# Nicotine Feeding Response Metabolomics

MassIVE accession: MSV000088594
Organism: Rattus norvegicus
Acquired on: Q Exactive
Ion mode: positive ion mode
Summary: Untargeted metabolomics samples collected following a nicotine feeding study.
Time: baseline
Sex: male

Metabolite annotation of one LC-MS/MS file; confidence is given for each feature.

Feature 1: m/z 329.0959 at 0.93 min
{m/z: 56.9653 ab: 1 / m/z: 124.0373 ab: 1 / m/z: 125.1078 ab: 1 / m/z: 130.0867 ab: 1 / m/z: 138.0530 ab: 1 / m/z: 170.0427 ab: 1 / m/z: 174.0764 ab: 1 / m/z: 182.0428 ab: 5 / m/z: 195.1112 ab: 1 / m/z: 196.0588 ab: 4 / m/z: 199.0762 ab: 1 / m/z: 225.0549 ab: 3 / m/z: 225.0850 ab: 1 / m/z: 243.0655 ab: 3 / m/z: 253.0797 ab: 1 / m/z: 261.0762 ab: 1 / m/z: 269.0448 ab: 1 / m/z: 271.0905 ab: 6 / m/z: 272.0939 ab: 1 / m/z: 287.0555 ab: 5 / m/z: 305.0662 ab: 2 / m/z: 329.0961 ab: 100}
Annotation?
C11H18N2NaO8+; most likely C11H18N2O8 as [M+Na]+. No structure assigned. Likely class: Carboxylic acids and derivatives.
Chance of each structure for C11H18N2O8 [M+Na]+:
- O=C(O)CN(CCCN(CC(=O)O)CC(=O)O)CC(=O)O 0.19
- CC(CN(CC(=O)O)CC(=O)O)N(CC(=O)O)CC(=O)O 0.07
- COC(=O)CN(CCN(CC(=O)O)CC(=O)O)CC(=O)O (in silico) 0.03
- other 0.71
Peak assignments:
- m/z 124.0373 C4H7NNaO2+
- m/z 125.1078 C7H13N2+
- m/z 130.0867 C6H12NO2+
- m/z 138.0530 C5H9NNaO2+
- m/z 170.0427 C5H9NNaO4+
- m/z 174.0764 C7H12NO4+
- m/z 182.0428 C6H9NNaO4+
- m/z 195.1112 C8H16N2NaO2+
- m/z 196.0588 C7H11NNaO4+
- m/z 225.0850 C8H14N2NaO4+
- m/z 253.0797 C9H14N2NaO5+ (C2H4O3 lost)
- m/z 271.0905 C9H16N2NaO6+ (C2H2O2 lost)
- m/z 329.0961 C11H18N2NaO8+ (precursor)

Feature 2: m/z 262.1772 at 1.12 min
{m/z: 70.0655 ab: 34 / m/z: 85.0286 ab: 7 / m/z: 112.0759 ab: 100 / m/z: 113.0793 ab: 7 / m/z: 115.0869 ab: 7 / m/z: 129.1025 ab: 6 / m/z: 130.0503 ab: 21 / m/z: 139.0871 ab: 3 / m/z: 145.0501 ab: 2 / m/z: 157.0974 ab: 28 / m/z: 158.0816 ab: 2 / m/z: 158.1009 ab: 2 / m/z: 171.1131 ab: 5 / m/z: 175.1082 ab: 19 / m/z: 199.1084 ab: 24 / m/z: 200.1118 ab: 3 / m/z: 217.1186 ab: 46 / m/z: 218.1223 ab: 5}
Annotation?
Ion formula C11H24N3O4+; adduct and structure open.
Chance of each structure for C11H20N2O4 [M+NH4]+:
- CCCC(=O)NCCCC(NC(C)=O)C(=O)O 0.14
- CCCC(=O)NC(CCCNC(C)=O)C(=O)O (in silico) 0.07
- other 0.79
Peak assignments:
- m/z 70.0655 C4H8N+
- m/z 85.0286 C4H5O2+
- m/z 112.0759 C6H10NO+
- m/z 115.0869 C5H11N2O+
- m/z 129.1025 C6H13N2O+
- m/z 130.0503 C5H8NO3+
- m/z 157.0974 C7H13N2O2+
- m/z 171.1131 C8H15N2O2+ (C3H9NO2 lost)
- m/z 175.1082 C7H15N2O3+ (C4H9NO lost)
- m/z 199.1084 C9H15N2O3+ (C2H9NO lost)
- m/z 217.1186 C9H17N2O4+ (C2H7N lost)

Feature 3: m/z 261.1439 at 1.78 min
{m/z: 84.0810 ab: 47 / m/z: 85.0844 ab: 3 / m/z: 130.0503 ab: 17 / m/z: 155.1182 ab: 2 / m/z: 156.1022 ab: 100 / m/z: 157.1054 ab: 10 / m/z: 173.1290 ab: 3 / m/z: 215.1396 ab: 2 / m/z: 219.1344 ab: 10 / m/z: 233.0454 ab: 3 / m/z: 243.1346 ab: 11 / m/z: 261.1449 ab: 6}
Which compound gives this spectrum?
C11H21N2O5+; most likely C11H20N2O5 as [M+H]+. No structure assigned. Likely class: Carboxylic acids and derivatives.
Chance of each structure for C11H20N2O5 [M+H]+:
- CC(=O)NC(CCCCNC(=O)C(C)O)C(=O)O (in silico) 0.13
- other 0.87
Peak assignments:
- m/z 84.0810 C5H10N+
- m/z 130.0503 C5H8NO3+
- m/z 156.1022 C8H14NO2+
- m/z 219.1344 C9H19N2O4+ (C2H2O lost)
- m/z 243.1346 C11H19N2O4+ (H2O lost)
- m/z 261.1449 C11H21N2O5+ (precursor)

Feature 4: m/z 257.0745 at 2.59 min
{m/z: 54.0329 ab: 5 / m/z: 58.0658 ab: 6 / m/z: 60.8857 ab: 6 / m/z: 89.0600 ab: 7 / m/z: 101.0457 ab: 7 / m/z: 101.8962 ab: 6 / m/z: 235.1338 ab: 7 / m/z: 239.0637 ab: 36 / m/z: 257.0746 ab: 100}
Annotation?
Ion formula C8H14N2NaO6+; adduct and structure open. Another ion of the same compound would help confirm this.
Peak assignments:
- m/z 58.0658 C3H8N+
- m/z 89.0600 C4H9O2+
- m/z 239.0637 C8H12N2NaO5+ (H2O lost)
- m/z 257.0746 C8H14N2NaO6+ (precursor)

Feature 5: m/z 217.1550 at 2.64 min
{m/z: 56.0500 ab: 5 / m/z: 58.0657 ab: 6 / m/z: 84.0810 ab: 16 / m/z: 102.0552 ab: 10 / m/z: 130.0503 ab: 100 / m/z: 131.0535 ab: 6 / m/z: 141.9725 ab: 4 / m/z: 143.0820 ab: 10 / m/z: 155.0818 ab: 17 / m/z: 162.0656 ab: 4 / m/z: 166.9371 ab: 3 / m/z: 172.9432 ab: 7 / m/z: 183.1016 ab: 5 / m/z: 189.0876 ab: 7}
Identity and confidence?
C10H21N2O3+; most likely C10H20N2O3 as [M+H]+. No structure assigned.
Peak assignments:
- m/z 56.0500 C3H6N+
- m/z 58.0657 C3H8N+
- m/z 84.0810 C5H10N+
- m/z 102.0552 C4H8NO2+
- m/z 130.0503 C5H8NO3+ (C5H13N lost)
- m/z 143.0820 C6H11N2O2+ (C4H10O lost)
- m/z 155.0818 C7H11N2O2+ (C3H10O lost)

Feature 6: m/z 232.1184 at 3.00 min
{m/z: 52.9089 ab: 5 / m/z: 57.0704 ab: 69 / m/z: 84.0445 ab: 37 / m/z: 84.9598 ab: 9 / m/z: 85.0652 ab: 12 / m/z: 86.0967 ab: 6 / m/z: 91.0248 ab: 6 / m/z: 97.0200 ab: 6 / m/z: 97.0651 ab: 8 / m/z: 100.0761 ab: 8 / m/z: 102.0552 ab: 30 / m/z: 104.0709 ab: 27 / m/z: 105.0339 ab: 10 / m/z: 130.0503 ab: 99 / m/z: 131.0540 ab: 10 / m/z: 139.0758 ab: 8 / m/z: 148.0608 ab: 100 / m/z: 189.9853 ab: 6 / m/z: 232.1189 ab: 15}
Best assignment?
C10H18NO5+; most likely C10H17NO5 as [M+H]+. No structure assigned.
Chance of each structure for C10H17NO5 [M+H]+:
- CC(C)CC(=O)NC(CCC(=O)O)C(=O)O 0.32
- Glu-C5:0, CCCCC(=O)NC(CCC(=O)O)C(=O)O (in silico) 0.03
- other 0.65
Peak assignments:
- m/z 57.0704 C4H9+
- m/z 84.0445 C4H6NO+
- m/z 85.0652 C5H9O+
- m/z 86.0967 C5H12N+
- m/z 97.0651 C6H9O+
- m/z 100.0761 C5H10NO+
- m/z 102.0552 C4H8NO2+
- m/z 104.0709 C4H10NO2+
- m/z 105.0339 C7H5O+
- m/z 130.0503 C5H8NO3+
- m/z 139.0758 C8H11O2+ (C2H7NO3 lost)
- m/z 148.0608 C5H10NO4+ (C5H8O lost)
- m/z 232.1189 C10H18NO5+ (precursor)

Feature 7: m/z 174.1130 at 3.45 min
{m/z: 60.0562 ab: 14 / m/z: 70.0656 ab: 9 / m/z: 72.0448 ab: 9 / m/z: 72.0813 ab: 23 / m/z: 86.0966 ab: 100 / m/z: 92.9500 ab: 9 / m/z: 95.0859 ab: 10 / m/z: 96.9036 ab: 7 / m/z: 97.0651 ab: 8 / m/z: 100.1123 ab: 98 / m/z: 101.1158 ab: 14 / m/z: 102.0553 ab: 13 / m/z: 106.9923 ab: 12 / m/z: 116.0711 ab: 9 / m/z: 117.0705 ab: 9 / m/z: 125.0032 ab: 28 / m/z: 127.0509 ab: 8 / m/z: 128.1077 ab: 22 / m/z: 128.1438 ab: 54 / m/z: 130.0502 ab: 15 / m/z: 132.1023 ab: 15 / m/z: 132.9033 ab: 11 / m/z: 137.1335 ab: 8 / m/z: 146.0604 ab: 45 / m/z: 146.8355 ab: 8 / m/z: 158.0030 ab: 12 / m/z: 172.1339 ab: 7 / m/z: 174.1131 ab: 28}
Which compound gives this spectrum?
Ion formula C8H16NO3+; adduct and structure open.
Chance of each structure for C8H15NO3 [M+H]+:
- N-acetyl-l-leucine, CC(=O)NC(CC(C)C)C(=O)O 0.10
- N-Acetyl-allo-isoleucine, CCC(C)C(NC(C)=O)C(=O)O 0.06
- N-acetyl-d-norleucine, CCCCC(NC(C)=O)C(=O)O 0.04
- other 0.80
Peak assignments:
- m/z 70.0656 C4H8N+
- m/z 72.0448 C3H6NO+
- m/z 72.0813 C4H10N+
- m/z 86.0966 C5H12N+ (C3H4O3 lost)
- m/z 95.0859 C7H11+ (CH5NO3 lost)
- m/z 97.0651 C6H9O+ (C2H7NO2 lost)
- m/z 100.1123 C6H14N+ (C2H2O3 lost)
- m/z 102.0553 C4H8NO2+ (C4H8O lost)
- m/z 116.0711 C5H10NO2+ (C3H6O lost)
- m/z 128.1077 C7H14NO+ (CH2O2 lost)
- m/z 130.0502 C5H8NO3+ (C3H8 lost)
- m/z 132.1023 C6H14NO2+ (C2H2O lost)
- m/z 174.1131 C8H16NO3+ (precursor)

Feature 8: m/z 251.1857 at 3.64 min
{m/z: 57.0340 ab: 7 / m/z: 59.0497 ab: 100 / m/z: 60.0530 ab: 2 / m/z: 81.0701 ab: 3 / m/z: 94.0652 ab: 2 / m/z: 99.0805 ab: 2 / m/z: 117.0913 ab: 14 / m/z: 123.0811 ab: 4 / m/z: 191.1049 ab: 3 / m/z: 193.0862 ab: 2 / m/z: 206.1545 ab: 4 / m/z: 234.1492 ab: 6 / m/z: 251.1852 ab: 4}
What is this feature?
C12H27O5+; most likely C12H26O5 as [M+H]+. No structure assigned. Likely class: Organooxygen compounds.
Chance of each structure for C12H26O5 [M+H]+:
- Tetrapropylene glycol, CC(O)COC(C)COC(C)COC(C)CO 0.48
- CC(O)COCC(C)OC(C)COCC(C)O 0.05
- 1-[2-[2-(2-hydroxypropoxy)propoxy]propoxy]propan-2-ol, CC(O)COCC(C)OCC(C)OCC(C)O 0.04
- CC(O)COC(C)COCC(C)OCC(C)O 0.04
- other 0.39
Peak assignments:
- m/z 57.0340 C3H5O+
- m/z 59.0497 C3H7O+
- m/z 117.0913 C6H13O2+
- m/z 251.1852 C12H27O5+ (precursor)

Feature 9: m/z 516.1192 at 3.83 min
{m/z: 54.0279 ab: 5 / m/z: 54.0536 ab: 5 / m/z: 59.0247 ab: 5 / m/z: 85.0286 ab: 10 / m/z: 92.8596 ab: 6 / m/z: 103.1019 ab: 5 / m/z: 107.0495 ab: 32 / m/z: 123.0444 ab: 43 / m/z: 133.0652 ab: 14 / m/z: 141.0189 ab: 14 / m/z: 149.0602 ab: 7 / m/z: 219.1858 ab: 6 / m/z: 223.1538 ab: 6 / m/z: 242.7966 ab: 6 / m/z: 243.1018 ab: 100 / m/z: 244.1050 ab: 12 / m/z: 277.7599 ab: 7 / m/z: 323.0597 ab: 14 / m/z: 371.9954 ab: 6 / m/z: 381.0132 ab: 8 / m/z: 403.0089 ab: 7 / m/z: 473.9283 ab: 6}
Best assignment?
C21H26NO12S+; most likely C21H22O12S as [M+NH4]+. No structure assigned.
Peak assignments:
- m/z 85.0286 C4H5O2+
- m/z 107.0495 C7H7O+
- m/z 123.0444 C7H7O2+
- m/z 133.0652 C9H9O+
- m/z 141.0189 C6H5O4+
- m/z 149.0602 C9H9O2+
- m/z 243.1018 C15H15O3+
- m/z 323.0597 C15H15O6S+
- m/z 381.0132 C12H13O12S+

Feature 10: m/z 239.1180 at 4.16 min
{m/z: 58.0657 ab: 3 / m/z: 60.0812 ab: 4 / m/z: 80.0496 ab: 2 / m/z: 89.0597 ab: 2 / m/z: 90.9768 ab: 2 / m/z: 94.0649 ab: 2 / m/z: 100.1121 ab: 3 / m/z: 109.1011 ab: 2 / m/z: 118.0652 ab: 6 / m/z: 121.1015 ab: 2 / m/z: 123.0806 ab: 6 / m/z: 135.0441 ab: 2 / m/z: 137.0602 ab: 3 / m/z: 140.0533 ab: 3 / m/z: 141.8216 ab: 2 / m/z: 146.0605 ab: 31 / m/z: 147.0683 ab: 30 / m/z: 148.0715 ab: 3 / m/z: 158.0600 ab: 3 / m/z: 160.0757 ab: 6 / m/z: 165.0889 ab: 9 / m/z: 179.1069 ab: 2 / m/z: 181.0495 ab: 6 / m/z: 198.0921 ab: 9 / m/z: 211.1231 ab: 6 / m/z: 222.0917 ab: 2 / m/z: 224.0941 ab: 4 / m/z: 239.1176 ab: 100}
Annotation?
C15H15N2O+; most likely C15H14N2O as [M+H]+. No structure assigned.
Chance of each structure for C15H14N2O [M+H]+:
- 1-methyl-3-(pyridin-4-ylmethyl)-3H-indol-2-one, CN1C(=O)C(Cc2ccncc2)c2ccccc21 0.10
- 1-methyl-3-(pyridin-3-ylmethyl)-3H-indol-2-one, CN1C(=O)C(Cc2cccnc2)c2ccccc21 0.03
- other 0.87
Peak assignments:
- m/z 58.0657 C3H8N+
- m/z 80.0496 C5H6N+
- m/z 94.0649 C6H8N+
- m/z 118.0652 C8H8N+
- m/z 123.0806 C8H11O+
- m/z 146.0605 C9H8NO+ (C6H7N lost)
- m/z 147.0683 C9H9NO+•
- m/z 158.0600 C10H8NO+ (C5H7N lost)
- m/z 160.0757 C10H10NO+ (C5H5N lost)
- m/z 198.0921 C13H12NO+ (C2H3N lost)
- m/z 211.1231 C14H15N2+ (CO lost)
- m/z 222.0917 C15H12NO+ (NH3 lost)
- m/z 224.0941 C14H12N2O+•
- m/z 239.1176 C15H15N2O+ (precursor)

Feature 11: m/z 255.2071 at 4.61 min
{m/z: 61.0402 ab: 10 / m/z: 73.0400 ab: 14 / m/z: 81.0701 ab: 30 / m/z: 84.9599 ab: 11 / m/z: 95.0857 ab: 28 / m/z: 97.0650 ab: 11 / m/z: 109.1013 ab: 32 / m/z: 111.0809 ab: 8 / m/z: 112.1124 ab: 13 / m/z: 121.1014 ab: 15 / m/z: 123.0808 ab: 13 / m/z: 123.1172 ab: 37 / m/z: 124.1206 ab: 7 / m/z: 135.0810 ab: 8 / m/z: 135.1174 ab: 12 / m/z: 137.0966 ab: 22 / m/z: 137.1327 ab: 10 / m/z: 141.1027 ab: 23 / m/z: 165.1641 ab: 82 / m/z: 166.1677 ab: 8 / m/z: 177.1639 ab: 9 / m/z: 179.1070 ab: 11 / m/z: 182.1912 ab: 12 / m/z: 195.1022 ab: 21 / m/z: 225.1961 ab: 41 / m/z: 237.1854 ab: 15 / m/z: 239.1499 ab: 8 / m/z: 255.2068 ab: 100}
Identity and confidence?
Ion formula probably C14H27N2O2+.
Peak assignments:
- m/z 73.0400 C2H5N2O+
- m/z 81.0701 C6H9+
- m/z 95.0857 C7H11+
- m/z 97.0650 C6H9O+
- m/z 109.1013 C8H13+
- m/z 111.0809 C7H11O+
- m/z 112.1124 C7H14N+
- m/z 121.1014 C9H13+
- m/z 123.0808 C8H11O+
- m/z 123.1172 C9H15+
- m/z 135.0810 C9H11O+
- m/z 135.1174 C10H15+
- m/z 137.0966 C9H13O+
- m/z 137.1327 C10H17+
- m/z 141.1027 C7H13N2O+
- m/z 165.1641 C12H21+ (C2H6N2O2 lost)
- m/z 177.1639 C13H21+ (CH6N2O2 lost)
- m/z 182.1912 C12H24N+ (C2H3NO2 lost)
- m/z 225.1961 C13H25N2O+ (CH2O lost)
- m/z 255.2068 C14H27N2O2+ (precursor)

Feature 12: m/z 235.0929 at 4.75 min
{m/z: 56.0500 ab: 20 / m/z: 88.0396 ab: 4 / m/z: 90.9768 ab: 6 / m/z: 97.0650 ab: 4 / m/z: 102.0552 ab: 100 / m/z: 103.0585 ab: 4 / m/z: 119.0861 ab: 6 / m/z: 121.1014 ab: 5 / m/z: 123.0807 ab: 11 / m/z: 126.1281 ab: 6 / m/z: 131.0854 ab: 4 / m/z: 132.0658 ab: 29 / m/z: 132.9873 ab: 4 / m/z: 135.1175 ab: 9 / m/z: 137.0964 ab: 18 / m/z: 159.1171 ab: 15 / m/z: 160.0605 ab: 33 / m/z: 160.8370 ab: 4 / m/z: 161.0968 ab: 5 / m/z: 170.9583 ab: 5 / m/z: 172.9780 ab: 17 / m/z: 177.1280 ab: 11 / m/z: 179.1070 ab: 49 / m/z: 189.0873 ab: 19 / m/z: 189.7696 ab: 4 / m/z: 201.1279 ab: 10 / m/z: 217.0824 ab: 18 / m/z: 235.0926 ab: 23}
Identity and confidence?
C8H15N2O6+; most likely C8H14N2O6 as [M+H]+. No structure assigned.
Chance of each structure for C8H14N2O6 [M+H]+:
- Ethylenediaminetriacetic acid, O=C(O)CNCCN(CC(=O)O)CC(=O)O 0.47
- CC(=NCCN(CC(=O)O)CC(=O)O)OO 0.03
- other 0.50
Peak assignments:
- m/z 56.0500 C3H6N+
- m/z 88.0396 C3H6NO2+
- m/z 97.0650 C6H9O+
- m/z 102.0552 C4H8NO2+
- m/z 132.0658 C5H10NO3+
- m/z 160.0605 C6H10NO4+ (C2H5NO2 lost)
- m/z 189.0873 C7H13N2O4+ (CH2O2 lost)
- m/z 217.0824 C8H13N2O5+ (H2O lost)
- m/z 235.0926 C8H15N2O6+ (precursor)

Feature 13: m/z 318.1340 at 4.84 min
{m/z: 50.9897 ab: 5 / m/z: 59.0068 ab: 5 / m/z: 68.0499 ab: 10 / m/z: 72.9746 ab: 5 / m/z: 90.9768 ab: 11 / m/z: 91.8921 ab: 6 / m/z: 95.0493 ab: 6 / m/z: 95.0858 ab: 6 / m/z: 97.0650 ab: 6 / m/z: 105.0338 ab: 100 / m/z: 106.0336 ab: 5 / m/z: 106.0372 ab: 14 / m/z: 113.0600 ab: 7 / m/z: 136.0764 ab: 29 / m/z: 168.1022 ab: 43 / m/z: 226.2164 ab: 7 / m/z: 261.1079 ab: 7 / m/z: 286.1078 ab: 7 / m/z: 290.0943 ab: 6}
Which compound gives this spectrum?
C17H20NO5+; most likely C17H19NO5 as [M+H]+. No structure assigned.
Chance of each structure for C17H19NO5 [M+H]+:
- COC(=O)C1C(OC(=O)c2ccccc2)CC2CCC1N2C=O 0.42
- other 0.58
Peak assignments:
- m/z 68.0499 C4H6N+
- m/z 95.0493 C6H7O+
- m/z 95.0858 C7H11+
- m/z 97.0650 C6H9O+
- m/z 105.0338 C7H5O+
- m/z 113.0600 C6H9O2+
- m/z 136.0764 C8H10NO+
- m/z 168.1022 C9H14NO2+
- m/z 286.1078 C16H16NO4+ (CH4O lost)

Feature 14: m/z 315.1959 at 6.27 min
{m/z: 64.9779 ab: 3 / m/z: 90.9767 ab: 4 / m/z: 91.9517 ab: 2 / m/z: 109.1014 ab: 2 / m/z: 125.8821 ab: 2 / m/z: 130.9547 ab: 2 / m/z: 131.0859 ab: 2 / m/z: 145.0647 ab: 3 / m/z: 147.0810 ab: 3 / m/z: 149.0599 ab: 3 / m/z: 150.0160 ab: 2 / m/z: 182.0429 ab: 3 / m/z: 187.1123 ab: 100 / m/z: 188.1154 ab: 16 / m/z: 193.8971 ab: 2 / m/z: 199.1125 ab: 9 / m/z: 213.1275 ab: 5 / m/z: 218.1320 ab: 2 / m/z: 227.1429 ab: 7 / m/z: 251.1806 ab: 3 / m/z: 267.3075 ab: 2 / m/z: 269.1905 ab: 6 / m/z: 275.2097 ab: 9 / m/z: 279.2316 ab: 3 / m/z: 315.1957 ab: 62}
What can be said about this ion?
Formula C20H26O3, ion [M+H]+. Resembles 1,4a-dimethyl-9-oxo-7-propan-2-yl-3,4,10,10a-tetrahydro-2H-phenanthrene-1-carboxylic acid (CC(C)c1ccc2c(c1)C(=O)CC1C(C)(C(=O)O)CCCC21C) but not peak for peak; possibly an isomer.
Peak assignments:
- m/z 131.0859 C10H11+
- m/z 145.0647 C10H9O+
- m/z 147.0810 C10H11O+
- m/z 187.1123 C13H15O+
- m/z 199.1125 C14H15O+
- m/z 213.1275 C15H17O+
- m/z 227.1429 C16H19O+ (C4H8O2 lost)
- m/z 251.1806 C19H23+ (CH2O2 + H2O lost)
- m/z 269.1905 C19H25O+ (CH2O2 lost)
- m/z 315.1957 C20H27O3+ (precursor)

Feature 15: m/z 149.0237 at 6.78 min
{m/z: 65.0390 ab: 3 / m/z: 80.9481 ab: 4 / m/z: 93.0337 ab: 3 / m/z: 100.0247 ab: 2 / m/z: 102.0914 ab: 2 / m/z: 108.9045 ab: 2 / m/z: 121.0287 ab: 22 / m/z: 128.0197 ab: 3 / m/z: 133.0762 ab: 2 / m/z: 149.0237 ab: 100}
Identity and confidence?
Ion formula C8H5O3+; adduct and structure open.
Peak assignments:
- m/z 65.0390 C5H5+ (C3O3 lost)
- m/z 93.0337 C6H5O+ (C2O2 lost)
- m/z 121.0287 C7H5O2+ (CO lost)
- m/z 149.0237 C8H5O3+ (precursor)

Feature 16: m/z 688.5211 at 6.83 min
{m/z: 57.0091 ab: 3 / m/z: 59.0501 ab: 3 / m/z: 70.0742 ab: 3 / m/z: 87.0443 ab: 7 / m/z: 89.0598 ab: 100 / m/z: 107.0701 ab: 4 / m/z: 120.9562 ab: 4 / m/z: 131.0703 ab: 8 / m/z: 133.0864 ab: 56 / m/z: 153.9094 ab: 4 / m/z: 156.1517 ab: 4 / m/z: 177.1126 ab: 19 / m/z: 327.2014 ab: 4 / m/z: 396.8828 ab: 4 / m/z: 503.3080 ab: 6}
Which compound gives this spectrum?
C34H74NO12+; most likely C34H70O12 as [M+NH4]+. No structure assigned. Likely class: Organooxygen compounds.
Chance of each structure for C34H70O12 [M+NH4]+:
- CCCCCCCCCCCCOCCOCCOCCOCCOCCOCCOCCOCCOCCOCCOCCO 0.36
- CCCCCCCCCCC(C)OCCOCCOCCOCCOCCOCCOCCOCCOCCOCCOCCO (in silico) 0.04
- other 0.60
Peak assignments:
- m/z 87.0443 C4H7O2+
- m/z 89.0598 C4H9O2+
- m/z 131.0703 C6H11O3+
- m/z 133.0864 C6H13O3+
- m/z 177.1126 C8H17O4+
- m/z 327.2014 C14H31O8+
- m/z 503.3080 C22H47O12+

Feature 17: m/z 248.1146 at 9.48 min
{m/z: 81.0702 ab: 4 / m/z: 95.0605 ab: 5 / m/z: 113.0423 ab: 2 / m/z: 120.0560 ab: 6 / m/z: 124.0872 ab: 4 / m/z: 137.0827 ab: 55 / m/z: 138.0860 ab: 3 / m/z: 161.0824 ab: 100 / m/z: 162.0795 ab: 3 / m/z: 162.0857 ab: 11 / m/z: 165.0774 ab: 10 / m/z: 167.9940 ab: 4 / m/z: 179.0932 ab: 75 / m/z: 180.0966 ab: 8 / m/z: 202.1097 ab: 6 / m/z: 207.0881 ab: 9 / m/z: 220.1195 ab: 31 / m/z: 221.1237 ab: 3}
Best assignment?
Ion formula probably C11H14N5O2+.
Peak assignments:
- m/z 95.0605 C5H7N2+
- m/z 120.0560 C6H6N3+
- m/z 137.0827 C6H9N4+
- m/z 161.0824 C8H9N4+ (C3H5NO2 lost)
- m/z 165.0774 C7H9N4O+ (C4H5NO lost)
- m/z 179.0932 C8H11N4O+ (C3H3NO lost)
- m/z 202.1097 C10H12N5+ (CH2O2 lost)
- m/z 207.0881 C9H11N4O2+ (C2H3N lost)
- m/z 220.1195 C10H14N5O+ (CO lost)
